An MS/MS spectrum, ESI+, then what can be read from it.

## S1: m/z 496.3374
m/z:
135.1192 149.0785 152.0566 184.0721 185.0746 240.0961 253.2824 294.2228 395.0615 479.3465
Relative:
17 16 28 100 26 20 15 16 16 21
[M+H]+ of LPC 16:0, C24H50NO7P (rule-based lipid annotation). RT 8.0 min.

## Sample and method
Organism: Homo sapiens
Acquired on: maXis
Preparation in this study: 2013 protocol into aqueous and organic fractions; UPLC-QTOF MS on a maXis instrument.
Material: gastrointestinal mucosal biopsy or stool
Method: organic extract, maXis
Dataset: Human dataset
Repository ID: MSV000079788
